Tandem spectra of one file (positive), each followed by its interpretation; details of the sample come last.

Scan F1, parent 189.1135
81.070 : 2 = C6H9+
86.097 : 2
91.055 : 3 = C7H7+
105.070 : 4 = C8H9+
107.061 : 6 = C6H7N2+
107.086 : 3 = C8H11+
108.056 : 3 = C5H6N3+
118.950 : 2
119.086 : 3
119.957 : 2
120.081 : 2 = C8H10N+
120.965 : 7
133.101 : 8
136.960 : 3
147.054 : 3
147.066 : 2 = C7H7N4+
147.092 : 3 = C9H11N2+
147.118 : 6
148.050 : 3
148.087 : 38 = C8H10N3+
149.023 : 23
149.071 : 8
149.083 : 8 = C7H9N4+
149.095 : 3
156.971 : 2
161.133 : 2
162.103 : 3 = C9H12N3+
168.059 : 2
172.087 : 20 = C10H10N3+
173.082 : 12 = C9H9N4+
189.114 : 100 = precursor
Annotation: The ion is C10H13N4+. Confidence 0.99. RT 522 s.

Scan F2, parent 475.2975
57.070 : 17 = C4H9+
251.047 : 76 = C12H12O4P+
252.050 : 4
307.109 : 67 = C16H20O4P+
308.112 : 6
363.172 : 100 = C20H28O4P+
364.176 : 11
419.235 : 15 = C24H36O4P+
420.239 : 2
Annotation: Ion C28H44O4P+, likely [M+H]+ of C28H43O4P; structure open. Likely class: Organic phosphoric acids and derivatives. Confidence 0.90. RT 523 s.
Structure candidates for C28H43O4P [M+H]+, most likely first: bis(2,4-ditert-butylphenyl) hydrogen phosphate, CC(C)(C)c1ccc(OP(=O)(O)Oc2ccc(C(C)(C)C)cc2C(C)(C)C)c(C(C)(C)C)c1 (0.30); bis(2,6-ditert-butylphenyl) hydrogen phosphate, CC(C)(C)c1cccc(C(C)(C)C)c1OP(=O)(O)Oc1c(C(C)(C)C)cccc1C(C)(C)C (0.07); CC(C)(C)CC(C)(C)c1ccc(OP(=O)(O)Oc2ccc(C(C)(C)CC(C)(C)C)cc2)cc1 (0.04); bis(3,5-ditert-butylphenyl) hydrogen phosphate, CC(C)(C)c1cc(OP(=O)(O)Oc2cc(C(C)(C)C)cc(C(C)(C)C)c2)cc(C(C)(C)C)c1 (0.03); something else (0.56)

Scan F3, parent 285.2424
55.055 : 7 = C4H7+
57.034 : 23 = C3H5O+
57.070 : 65 = C4H9+
67.055 : 11 = C5H7+
69.070 : 18 = C5H9+
70.065 : 6
71.086 : 49 = C5H11+
72.089 : 1
81.070 : 18 = C6H9+
83.086 : 9 = C6H11+
85.065 : 1 = C5H9O+
85.101 : 29 = C6H13+
86.097 : 1
89.060 : 5
95.086 : 34 = C7H11+
96.089 : 1
97.101 : 10 = C7H13+
103.075 : 5 = C5H11O2+
107.086 : 1
109.101 : 17 = C8H13+
110.105 : 1
111.117 : 5 = C8H15+
116.972 : 4
117.092 : 1 = C6H13O2+
121.101 : 1 = C9H13+
123.117 : 7 = C9H15+
137.133 : 1 = C10H17+
183.149 : 3
193.195 : 1 = C14H25+
211.205 : 8 = C14H27O+
229.216 : 10 = C14H29O2+
230.221 : 1
233.900 : 7
238.879 : 2
261.896 : 6
285.243 : 100 = precursor
Annotation: MG 14:0, C17H34O4, [M+H-H2O]+ (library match). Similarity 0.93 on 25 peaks. RT 523 s.

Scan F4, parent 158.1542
55.055 : 5 = C4H7+
57.034 : 4 = C3H5O+
57.070 : 10 = C4H9+
59.061 : 2
69.070 : 14 = C5H9+
70.065 : 3 = C4H8N+
70.074 : 2
71.061 : 1
72.045 : 2 = C3H6NO+
74.938 : 1
76.933 : 5
81.070 : 5 = C6H9+
83.049 : 1
90.977 : 2
93.070 : 5
94.943 : 2
95.086 : 4 = C7H11+
97.065 : 4
97.101 : 6 = C7H13+
99.044 : 1
99.055 : 2
99.080 : 1
102.091 : 41 = C5H12NO+
111.117 : 1
112.112 : 3 = C7H14N+
115.964 : 1
116.071 : 5
116.107 : 1
117.960 : 24
121.101 : 7
131.049 : 1
131.086 : 1
135.970 : 8
139.112 : 8
140.116 : 2
158.154 : 100 = precursor
Annotation: The ion is C9H20NO+. Confidence 0.93. RT 525 s.

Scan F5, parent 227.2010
55.055 : 40 = C4H7+
57.034 : 7 = C3H5O+
57.070 : 48 = C4H9+
67.055 : 27 = C5H7+
69.070 : 100 = C5H9+
71.086 : 37 = C5H11+
79.055 : 6 = C6H7+
81.070 : 46 = C6H9+
83.086 : 84 = C6H11+
85.065 : 8 = C5H9O+
85.101 : 17 = C6H13+
90.977 : 29
93.070 : 44 = C7H9+
95.086 : 60 = C7H11+
97.065 : 27 = C6H9O+
97.101 : 55 = C7H13+
99.080 : 7 = C6H11O+
100.112 : 6
107.085 : 39 = C8H11+
109.101 : 31 = C8H13+
111.081 : 14 = C7H11O+
111.117 : 21 = C8H15+
116.952 : 16
117.959 : 15
118.968 : 7
121.101 : 44 = C9H13+
125.096 : 21 = C8H13O+
135.117 : 52
139.112 : 21 = C9H15O+
149.133 : 42 = C11H17+
153.127 : 17 = C10H17O+
163.965 : 33
167.143 : 19 = C11H19O+
187.007 : 8
191.179 : 51 = C14H23+
209.191 : 20 = C14H25O+
Annotation: Ion C14H27O2+, likely [M+H]+ of C14H26O2; structure open. Confidence 0.94. RT 526 s.

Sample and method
Organism or sample type: Escherichia coli
MS platform: Q Exactive
Preparation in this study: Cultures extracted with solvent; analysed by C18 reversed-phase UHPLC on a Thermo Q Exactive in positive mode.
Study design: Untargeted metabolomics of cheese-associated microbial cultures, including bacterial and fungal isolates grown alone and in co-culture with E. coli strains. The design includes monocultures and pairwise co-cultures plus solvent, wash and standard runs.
Sample: method: C18 RP-UHPLC positive, Q Exactive
Title: cheese cultures - Jan 2018
Accession: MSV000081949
